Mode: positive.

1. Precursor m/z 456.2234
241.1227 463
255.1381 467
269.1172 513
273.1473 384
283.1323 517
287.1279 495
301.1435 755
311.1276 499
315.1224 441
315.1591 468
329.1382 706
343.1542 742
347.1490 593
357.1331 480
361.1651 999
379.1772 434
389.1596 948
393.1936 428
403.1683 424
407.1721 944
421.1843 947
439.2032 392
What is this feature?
Likely formula C22H30O9 ([M+NH4]+, ion C22H34NO9+). Eluted at 7.7 min.
Peak assignments: 241.1227 = C16H17O2+; 311.1276 = C19H19O4+; 315.1591 = C19H23O4+; 329.1382 = C19H21O5+; 343.1542 = C20H23O5+; 347.1490 = C19H23O6+; 357.1331 = C20H21O6+ (C2H13NO3 lost); 361.1651 = C20H25O6+ (C2H9NO3 lost); 389.1596 = C21H25O7+ (CH9NO2 lost); 407.1721 = C21H27O8+ (CH7NO lost); 421.1843 = C22H29O8+ (H2O + NH3 lost)

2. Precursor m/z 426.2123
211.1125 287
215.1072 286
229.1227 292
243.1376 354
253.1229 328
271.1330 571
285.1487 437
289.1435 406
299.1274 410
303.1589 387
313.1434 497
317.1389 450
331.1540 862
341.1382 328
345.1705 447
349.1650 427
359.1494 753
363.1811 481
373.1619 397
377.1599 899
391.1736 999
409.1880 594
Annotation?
Likely formula C21H28O8 ([M+NH4]+, ion C21H32NO8+). Eluted at 7.7 min.
Peak assignments: 211.1125 = C15H15O+; 215.1072 = C14H15O2+; 229.1227 = C15H17O2+; 243.1376 = C16H19O2+; 285.1487 = C18H21O3+; 289.1435 = C17H21O4+; 299.1274 = C18H19O4+; 303.1589 = C18H23O4+; 313.1434 = C19H21O4+; 317.1389 = C18H21O5+; 331.1540 = C19H23O5+ (C2H9NO3 lost); 341.1382 = C20H21O5+ (CH11NO3 lost); 345.1705 = C20H25O5+ (CH7NO3 lost); 349.1650 = C19H25O6+ (C2H7NO2 lost); 359.1494 = C20H23O6+ (CH9NO2 lost); 363.1811 = C20H27O6+ (CH5NO2 lost); 377.1599 = C20H25O7+ (CH7NO lost); 391.1736 = C21H27O7+ (H2O + NH3 lost)

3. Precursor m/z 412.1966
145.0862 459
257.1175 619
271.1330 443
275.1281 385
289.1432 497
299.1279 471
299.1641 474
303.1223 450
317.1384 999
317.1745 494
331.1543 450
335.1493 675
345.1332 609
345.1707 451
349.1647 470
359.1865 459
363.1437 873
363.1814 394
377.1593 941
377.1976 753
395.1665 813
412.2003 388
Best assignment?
Likely formula C20H26O8 ([M+NH4]+, ion C20H30NO8+). Eluted at 7.7 min.
Peak assignments: 145.0862 = C7H13O3+; 271.1330 = C17H19O3+; 275.1281 = C16H19O4+; 289.1432 = C17H21O4+; 299.1279 = C18H19O4+; 299.1641 = C19H23O3+; 303.1223 = C17H19O5+; 317.1384 = C18H21O5+ (C2H9NO3 lost); 317.1745 = C19H25O4+ (CH5NO4 lost); 331.1543 = C19H23O5+ (CH7NO3 lost); 335.1493 = C18H23O6+ (C2H7NO2 lost); 345.1332 = C19H21O6+ (CH9NO2 lost); 349.1647 = C19H25O6+ (CH5NO2 lost); 363.1437 = C19H23O7+ (CH7NO lost); 377.1593 = C20H25O7+ (H2O + NH3 lost); 412.2003 = C20H30NO8+ (precursor)

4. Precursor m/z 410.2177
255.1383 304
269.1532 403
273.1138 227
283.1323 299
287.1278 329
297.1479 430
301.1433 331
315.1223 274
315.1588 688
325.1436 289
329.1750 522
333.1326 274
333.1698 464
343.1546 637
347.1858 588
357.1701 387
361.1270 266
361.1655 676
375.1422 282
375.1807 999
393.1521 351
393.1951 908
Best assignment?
Likely formula C21H28O7 ([M+NH4]+, ion C21H32NO7+). Eluted at 7.7 min.
Peak assignments: 269.1532 = C18H21O2+; 283.1323 = C18H19O3+; 297.1479 = C19H21O3+; 301.1433 = C18H21O4+; 315.1223 = C18H19O5+ (C3H13NO2 lost); 315.1588 = C19H23O4+ (C2H9NO3 lost); 325.1436 = C20H21O4+ (CH11NO3 lost); 329.1750 = C20H25O4+ (CH7NO3 lost); 333.1326 = C18H21O6+ (C3H11NO lost); 333.1698 = C19H25O5+ (C2H7NO2 lost); 343.1546 = C20H23O5+ (CH9NO2 lost); 347.1858 = C20H27O5+ (CH5NO2 lost); 357.1701 = C21H25O5+ (2 H2O + NH3 lost); 361.1655 = C20H25O6+ (CH7NO lost); 375.1807 = C21H27O6+ (H2O + NH3 lost)

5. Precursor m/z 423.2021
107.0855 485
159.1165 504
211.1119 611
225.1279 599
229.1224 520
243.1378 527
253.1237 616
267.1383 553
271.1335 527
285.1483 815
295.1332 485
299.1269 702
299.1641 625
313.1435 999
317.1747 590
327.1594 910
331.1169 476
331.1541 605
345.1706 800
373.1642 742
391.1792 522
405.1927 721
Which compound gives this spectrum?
Likely formula C22H30O8 ([M+H]+, ion C22H31O8+). Eluted at 7.7 min.
Peak assignments: 107.0855 = C8H11+; 159.1165 = C12H15+; 211.1119 = C15H15O+; 225.1279 = C16H17O+; 229.1224 = C15H17O2+; 243.1378 = C16H19O2+; 271.1335 = C17H19O3+; 285.1483 = C18H21O3+; 295.1332 = C19H19O3+; 299.1641 = C19H23O3+; 313.1435 = C19H21O4+; 317.1747 = C19H25O4+; 327.1594 = C20H23O4+ (C2H8O4 lost); 331.1541 = C19H23O5+ (C3H8O3 lost); 345.1706 = C20H25O5+ (C2H6O3 lost); 373.1642 = C21H25O6+ (CH6O2 lost); 405.1927 = C22H29O7+ (H2O lost)

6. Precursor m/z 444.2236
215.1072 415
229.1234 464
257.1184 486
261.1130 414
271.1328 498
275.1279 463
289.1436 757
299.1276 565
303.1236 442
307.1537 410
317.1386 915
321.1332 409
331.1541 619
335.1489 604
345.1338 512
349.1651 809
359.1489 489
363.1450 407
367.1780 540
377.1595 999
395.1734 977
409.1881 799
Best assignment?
Likely formula C21H30O9 ([M+NH4]+, ion C21H34NO9+). Eluted at 7.7 min.
Peak assignments: 215.1072 = C14H15O2+; 229.1234 = C15H17O2+; 299.1276 = C18H19O4+; 307.1537 = C17H23O5+; 317.1386 = C18H21O5+; 331.1541 = C19H23O5+; 335.1489 = C18H23O6+; 345.1338 = C19H21O6+ (C2H13NO3 lost); 349.1651 = C19H25O6+ (C2H9NO3 lost); 359.1489 = C20H23O6+ (CH11NO3 lost); 363.1450 = C19H23O7+ (C2H11NO2 lost); 377.1595 = C20H25O7+ (CH9NO2 lost)

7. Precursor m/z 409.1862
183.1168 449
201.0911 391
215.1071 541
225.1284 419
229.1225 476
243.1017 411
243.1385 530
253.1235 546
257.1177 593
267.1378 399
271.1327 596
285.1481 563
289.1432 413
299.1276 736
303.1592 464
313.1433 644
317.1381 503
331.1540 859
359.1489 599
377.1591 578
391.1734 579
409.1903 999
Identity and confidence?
Unknown. Eluted at 7.8 min.

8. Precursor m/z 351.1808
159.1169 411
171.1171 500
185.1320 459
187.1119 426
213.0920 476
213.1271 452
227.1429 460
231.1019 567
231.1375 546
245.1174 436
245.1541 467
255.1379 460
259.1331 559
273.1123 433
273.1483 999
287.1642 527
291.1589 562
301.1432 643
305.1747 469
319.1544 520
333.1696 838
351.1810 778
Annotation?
Likely formula C19H26O6 ([M+H]+, ion C19H27O6+). Eluted at 7.8 min.
Peak assignments: 159.1169 = C12H15+; 171.1171 = C13H15+; 185.1320 = C14H17+; 187.1119 = C13H15O+; 213.1271 = C15H17O+; 227.1429 = C16H19O+; 231.1019 = C14H15O3+; 231.1375 = C15H19O2+; 245.1174 = C15H17O3+; 245.1541 = C16H21O2+; 255.1379 = C17H19O2+ (C2H8O4 lost); 259.1331 = C16H19O3+ (C3H8O3 lost); 273.1123 = C16H17O4+ (C3H10O2 lost); 273.1483 = C17H21O3+ (C2H6O3 lost); 287.1642 = C18H23O3+ (CH2O2 + H2O lost); 291.1589 = C17H23O4+ (C2H4O2 lost); 301.1432 = C18H21O4+ (CH6O2 lost); 305.1747 = C18H25O4+ (CH2O2 lost); 319.1544 = C18H23O5+ (CH4O lost); 333.1696 = C19H25O5+ (H2O lost); 351.1810 = C19H27O6+ (precursor)

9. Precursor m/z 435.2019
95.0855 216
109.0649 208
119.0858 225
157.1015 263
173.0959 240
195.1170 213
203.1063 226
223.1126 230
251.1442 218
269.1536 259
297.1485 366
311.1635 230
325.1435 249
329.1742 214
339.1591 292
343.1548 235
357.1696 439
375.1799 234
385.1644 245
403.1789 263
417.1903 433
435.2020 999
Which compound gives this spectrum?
Likely formula C23H30O8 ([M+H]+, ion C23H31O8+). Class: Prenol lipids. Eluted at 7.8 min.
Peak assignments: 95.0855 = C7H11+; 109.0649 = C7H9O+; 119.0858 = C9H11+; 157.1015 = C12H13+; 173.0959 = C12H13O+; 195.1170 = C15H15+; 203.1063 = C13H15O2+; 223.1126 = C16H15O+; 251.1442 = C18H19O+; 269.1536 = C18H21O2+; 297.1485 = C19H21O3+; 311.1635 = C20H23O3+; 325.1435 = C20H21O4+; 329.1742 = C20H25O4+; 339.1591 = C21H23O4+ (C2H8O4 lost); 343.1548 = C20H23O5+ (C3H8O3 lost); 357.1696 = C21H25O5+ (C2H6O3 lost); 375.1799 = C21H27O6+ (C2H4O2 lost); 385.1644 = C22H25O6+ (CH6O2 lost); 417.1903 = C23H29O7+ (H2O lost); 435.2020 = C23H31O8+ (precursor)

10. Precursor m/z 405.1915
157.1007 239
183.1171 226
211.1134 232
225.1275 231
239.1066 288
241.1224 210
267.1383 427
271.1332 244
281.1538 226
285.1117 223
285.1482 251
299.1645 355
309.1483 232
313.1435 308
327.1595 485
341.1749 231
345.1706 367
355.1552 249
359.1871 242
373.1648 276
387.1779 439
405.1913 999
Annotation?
Ion formula C22H29O7+; adduct and structure open. Eluted at 7.8 min.
Peak assignments: 157.1007 = C12H13+; 183.1171 = C14H15+; 225.1275 = C16H17O+; 239.1066 = C16H15O2+; 241.1224 = C16H17O2+; 267.1383 = C18H19O2+; 271.1332 = C17H19O3+; 281.1538 = C19H21O2+; 285.1117 = C17H17O4+; 285.1482 = C18H21O3+; 299.1645 = C19H23O3+; 309.1483 = C20H21O3+ (C2H8O4 lost); 313.1435 = C19H21O4+ (C3H8O3 lost); 327.1595 = C20H23O4+ (C2H6O3 lost); 341.1749 = C21H25O4+ (CH2O2 + H2O lost); 345.1706 = C20H25O5+ (C2H4O2 lost); 355.1552 = C21H23O5+ (CH6O2 lost); 373.1648 = C21H25O6+ (CH4O lost); 405.1913 = C22H29O7+ (precursor)

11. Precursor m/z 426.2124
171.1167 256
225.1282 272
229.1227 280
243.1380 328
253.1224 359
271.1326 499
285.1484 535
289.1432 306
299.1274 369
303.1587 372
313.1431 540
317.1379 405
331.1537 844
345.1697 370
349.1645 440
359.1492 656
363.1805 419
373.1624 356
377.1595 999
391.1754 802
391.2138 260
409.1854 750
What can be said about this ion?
Likely formula C21H28O8 ([M+NH4]+, ion C21H32NO8+). Eluted at 7.8 min.
Peak assignments: 171.1167 = C13H15+; 225.1282 = C16H17O+; 229.1227 = C15H17O2+; 243.1380 = C16H19O2+; 285.1484 = C18H21O3+; 289.1432 = C17H21O4+; 299.1274 = C18H19O4+; 303.1587 = C18H23O4+; 313.1431 = C19H21O4+; 317.1379 = C18H21O5+; 331.1537 = C19H23O5+ (C2H9NO3 lost); 345.1697 = C20H25O5+ (CH7NO3 lost); 349.1645 = C19H25O6+ (C2H7NO2 lost); 359.1492 = C20H23O6+ (CH9NO2 lost); 363.1805 = C20H27O6+ (CH5NO2 lost); 377.1595 = C20H25O7+ (CH7NO lost); 391.1754 = C21H27O7+ (H2O + NH3 lost); 409.1854 = C21H29O8+ (NH3 lost)

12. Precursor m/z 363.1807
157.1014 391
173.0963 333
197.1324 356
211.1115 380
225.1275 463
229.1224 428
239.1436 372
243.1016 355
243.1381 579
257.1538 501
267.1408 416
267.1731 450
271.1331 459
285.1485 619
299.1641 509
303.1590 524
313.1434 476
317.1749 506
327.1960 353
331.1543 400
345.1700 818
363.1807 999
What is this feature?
Ion formula C20H27O6+; adduct and structure open. Eluted at 7.8 min.
Peak assignments: 157.1014 = C12H13+; 173.0963 = C12H13O+; 197.1324 = C15H17+; 211.1115 = C15H15O+; 225.1275 = C16H17O+; 229.1224 = C15H17O2+; 239.1436 = C17H19O+; 243.1016 = C15H15O3+; 243.1381 = C16H19O2+; 257.1538 = C17H21O2+; 271.1331 = C17H19O3+ (C3H8O3 lost); 285.1485 = C18H21O3+ (C2H6O3 lost); 299.1641 = C19H23O3+ (CH2O2 + H2O lost); 303.1590 = C18H23O4+ (C2H4O2 lost); 313.1434 = C19H21O4+ (CH6O2 lost); 317.1749 = C19H25O4+ (CH2O2 lost); 331.1543 = C19H23O5+ (CH4O lost); 345.1700 = C20H25O5+ (H2O lost); 363.1807 = C20H27O6+ (precursor)

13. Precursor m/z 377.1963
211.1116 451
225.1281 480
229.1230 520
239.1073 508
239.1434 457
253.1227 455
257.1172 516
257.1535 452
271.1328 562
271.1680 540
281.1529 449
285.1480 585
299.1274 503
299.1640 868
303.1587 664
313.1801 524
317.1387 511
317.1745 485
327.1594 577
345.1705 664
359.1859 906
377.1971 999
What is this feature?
Ion formula C21H29O6+; adduct and structure open. Eluted at 7.8 min.
Peak assignments: 211.1116 = C15H15O+; 225.1281 = C16H17O+; 229.1230 = C15H17O2+; 239.1434 = C17H19O+; 257.1172 = C16H17O3+; 257.1535 = C17H21O2+; 271.1328 = C17H19O3+; 281.1529 = C19H21O2+ (C2H8O4 lost); 285.1480 = C18H21O3+ (C3H8O3 lost); 299.1274 = C18H19O4+ (C3H10O2 lost); 299.1640 = C19H23O3+ (C2H6O3 lost); 303.1587 = C18H23O4+ (C3H6O2 lost); 313.1801 = C20H25O3+ (CH2O2 + H2O lost); 317.1387 = C18H21O5+ (C3H8O lost); 317.1745 = C19H25O4+ (C2H4O2 lost); 327.1594 = C20H23O4+ (CH6O2 lost); 345.1705 = C20H25O5+ (CH4O lost); 359.1859 = C21H27O5+ (H2O lost); 377.1971 = C21H29O6+ (precursor)

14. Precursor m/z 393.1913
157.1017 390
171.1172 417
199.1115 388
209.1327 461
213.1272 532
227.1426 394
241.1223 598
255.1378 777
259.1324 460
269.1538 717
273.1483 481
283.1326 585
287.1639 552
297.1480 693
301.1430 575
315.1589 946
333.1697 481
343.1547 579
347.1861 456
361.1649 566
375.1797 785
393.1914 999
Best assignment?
Likely formula C21H28O7 ([M+H]+, ion C21H29O7+). Eluted at 7.8 min.
Peak assignments: 157.1017 = C12H13+; 171.1172 = C13H15+; 199.1115 = C14H15O+; 209.1327 = C16H17+; 213.1272 = C15H17O+; 227.1426 = C16H19O+; 241.1223 = C16H17O2+; 255.1378 = C17H19O2+; 259.1324 = C16H19O3+; 269.1538 = C18H21O2+; 273.1483 = C17H21O3+; 283.1326 = C18H19O3+; 287.1639 = C18H23O3+; 297.1480 = C19H21O3+ (C2H8O4 lost); 301.1430 = C18H21O4+ (C3H8O3 lost); 315.1589 = C19H23O4+ (C2H6O3 lost); 333.1697 = C19H25O5+ (C2H4O2 lost); 343.1547 = C20H23O5+ (CH6O2 lost); 347.1861 = C20H27O5+ (CH2O2 lost); 361.1649 = C20H25O6+ (CH4O lost); 375.1797 = C21H27O6+ (H2O lost); 393.1914 = C21H29O7+ (precursor)

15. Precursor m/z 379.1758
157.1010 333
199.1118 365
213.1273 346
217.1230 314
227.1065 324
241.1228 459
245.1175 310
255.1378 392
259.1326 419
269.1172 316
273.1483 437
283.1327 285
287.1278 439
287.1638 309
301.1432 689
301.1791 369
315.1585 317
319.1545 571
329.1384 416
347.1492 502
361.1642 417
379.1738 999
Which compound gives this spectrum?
Ion formula C20H27O7+; adduct and structure open. Eluted at 7.9 min.
Peak assignments: 157.1010 = C12H13+; 199.1118 = C14H15O+; 213.1273 = C15H17O+; 217.1230 = C14H17O2+; 227.1065 = C15H15O2+; 241.1228 = C16H17O2+; 245.1175 = C15H17O3+; 255.1378 = C17H19O2+; 259.1326 = C16H19O3+; 269.1172 = C17H17O3+; 273.1483 = C17H21O3+; 283.1327 = C18H19O3+ (C2H8O4 lost); 287.1278 = C17H19O4+ (C3H8O3 lost); 287.1638 = C18H23O3+ (C2H4O4 lost); 301.1432 = C18H21O4+ (C2H6O3 lost); 301.1791 = C19H25O3+ (CH2O4 lost); 315.1585 = C19H23O4+ (CH2O2 + H2O lost); 319.1545 = C18H23O5+ (C2H4O2 lost); 329.1384 = C19H21O5+ (CH6O2 lost); 347.1492 = C19H23O6+ (CH4O lost); 361.1642 = C20H25O6+ (H2O lost); 379.1738 = C20H27O7+ (precursor)

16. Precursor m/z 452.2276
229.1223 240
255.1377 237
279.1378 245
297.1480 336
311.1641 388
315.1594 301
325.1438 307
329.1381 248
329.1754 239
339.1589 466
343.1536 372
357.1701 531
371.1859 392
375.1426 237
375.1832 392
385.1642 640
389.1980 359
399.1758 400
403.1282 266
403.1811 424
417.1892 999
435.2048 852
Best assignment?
Likely formula C23H30O8 ([M+NH4]+, ion C23H34NO8+). Eluted at 7.9 min.
Peak assignments: 229.1223 = C15H17O2+; 255.1377 = C17H19O2+; 311.1641 = C20H23O3+; 315.1594 = C19H23O4+; 325.1438 = C20H21O4+; 329.1754 = C20H25O4+; 339.1589 = C21H23O4+; 343.1536 = C20H23O5+; 357.1701 = C21H25O5+ (C2H9NO3 lost); 371.1859 = C22H27O5+ (CH7NO3 lost); 375.1426 = C20H23O7+ (C3H11NO lost); 385.1642 = C22H25O6+ (CH9NO2 lost); 417.1892 = C23H29O7+ (H2O + NH3 lost)

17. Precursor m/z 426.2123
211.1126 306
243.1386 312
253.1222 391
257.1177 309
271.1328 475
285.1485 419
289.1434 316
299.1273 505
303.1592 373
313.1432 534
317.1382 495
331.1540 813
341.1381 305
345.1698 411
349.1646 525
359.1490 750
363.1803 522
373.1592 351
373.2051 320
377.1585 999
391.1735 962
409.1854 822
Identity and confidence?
Likely formula C21H28O8 ([M+NH4]+, ion C21H32NO8+). Eluted at 7.9 min.
Peak assignments: 211.1126 = C15H15O+; 243.1386 = C16H19O2+; 285.1485 = C18H21O3+; 289.1434 = C17H21O4+; 299.1273 = C18H19O4+; 303.1592 = C18H23O4+; 313.1432 = C19H21O4+; 317.1382 = C18H21O5+; 331.1540 = C19H23O5+ (C2H9NO3 lost); 341.1381 = C20H21O5+ (CH11NO3 lost); 345.1698 = C20H25O5+ (CH7NO3 lost); 349.1646 = C19H25O6+ (C2H7NO2 lost); 359.1490 = C20H23O6+ (CH9NO2 lost); 363.1803 = C20H27O6+ (CH5NO2 lost); 377.1585 = C20H25O7+ (CH7NO lost); 391.1735 = C21H27O7+ (H2O + NH3 lost); 409.1854 = C21H29O8+ (NH3 lost)

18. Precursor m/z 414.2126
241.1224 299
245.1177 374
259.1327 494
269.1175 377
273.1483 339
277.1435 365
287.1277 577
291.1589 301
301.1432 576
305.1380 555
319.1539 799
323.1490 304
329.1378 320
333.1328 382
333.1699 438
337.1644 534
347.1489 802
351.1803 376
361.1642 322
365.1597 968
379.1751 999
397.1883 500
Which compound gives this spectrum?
Likely formula C20H28O8 ([M+NH4]+, ion C20H32NO8+). Eluted at 7.9 min.
Peak assignments: 269.1175 = C17H17O3+; 273.1483 = C17H21O3+; 277.1435 = C16H21O4+; 287.1277 = C17H19O4+; 291.1589 = C17H23O4+; 301.1432 = C18H21O4+; 305.1380 = C17H21O5+; 319.1539 = C18H23O5+ (C2H9NO3 lost); 323.1490 = C17H23O6+ (C3H9NO2 lost); 329.1378 = C19H21O5+ (CH11NO3 lost); 333.1328 = C18H21O6+ (C2H11NO2 lost); 333.1699 = C19H25O5+ (CH7NO3 lost); 337.1644 = C18H25O6+ (C2H7NO2 lost); 347.1489 = C19H23O6+ (CH9NO2 lost); 351.1803 = C19H27O6+ (CH5NO2 lost); 361.1642 = C20H25O6+ (2 H2O + NH3 lost); 365.1597 = C19H25O7+ (CH7NO lost); 379.1751 = C20H27O7+ (H2O + NH3 lost)

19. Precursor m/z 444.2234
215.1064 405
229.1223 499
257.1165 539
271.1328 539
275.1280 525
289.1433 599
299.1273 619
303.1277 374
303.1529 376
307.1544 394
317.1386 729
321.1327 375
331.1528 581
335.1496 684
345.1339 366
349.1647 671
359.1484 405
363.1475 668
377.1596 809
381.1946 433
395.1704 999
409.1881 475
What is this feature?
Ion formula C21H34NO9+; adduct and structure open. Another ion of the same compound would help confirm this. Eluted at 7.9 min.
Peak assignments: 215.1064 = C14H15O2+; 229.1223 = C15H17O2+; 299.1273 = C18H19O4+; 307.1544 = C17H23O5+; 317.1386 = C18H21O5+; 331.1528 = C19H23O5+; 335.1496 = C18H23O6+; 345.1339 = C19H21O6+ (C2H13NO3 lost); 349.1647 = C19H25O6+ (C2H9NO3 lost); 359.1484 = C20H23O6+ (CH11NO3 lost); 377.1596 = C20H25O7+ (CH9NO2 lost); 395.1704 = C20H27O8+ (CH7NO lost)

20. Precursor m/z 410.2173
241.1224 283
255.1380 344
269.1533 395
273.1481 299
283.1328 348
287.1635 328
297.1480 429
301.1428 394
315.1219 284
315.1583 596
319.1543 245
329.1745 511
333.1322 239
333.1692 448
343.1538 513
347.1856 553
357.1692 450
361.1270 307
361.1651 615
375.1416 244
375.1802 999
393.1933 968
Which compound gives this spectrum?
Likely formula C21H28O7 ([M+NH4]+, ion C21H32NO7+). Eluted at 7.9 min.
Peak assignments: 269.1533 = C18H21O2+; 273.1481 = C17H21O3+; 283.1328 = C18H19O3+; 287.1635 = C18H23O3+; 297.1480 = C19H21O3+; 301.1428 = C18H21O4+; 315.1219 = C18H19O5+ (C3H13NO2 lost); 315.1583 = C19H23O4+ (C2H9NO3 lost); 319.1543 = C18H23O5+ (C3H9NO2 lost); 329.1745 = C20H25O4+ (CH7NO3 lost); 333.1322 = C18H21O6+ (C3H11NO lost); 333.1692 = C19H25O5+ (C2H7NO2 lost); 343.1538 = C20H23O5+ (CH9NO2 lost); 347.1856 = C20H27O5+ (CH5NO2 lost); 357.1692 = C21H25O5+ (2 H2O + NH3 lost); 361.1651 = C20H25O6+ (CH7NO lost); 375.1802 = C21H27O6+ (H2O + NH3 lost)

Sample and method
Source given for the study: environmental samples
Acquired on: Q Exactive
Preparation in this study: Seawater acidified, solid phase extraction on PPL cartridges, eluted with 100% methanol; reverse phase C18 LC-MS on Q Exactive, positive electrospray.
Extract: solid phase extraction (PPL), methanol
Material: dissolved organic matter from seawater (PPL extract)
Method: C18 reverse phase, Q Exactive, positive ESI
Study: Lab ETNP 2017 and 2018
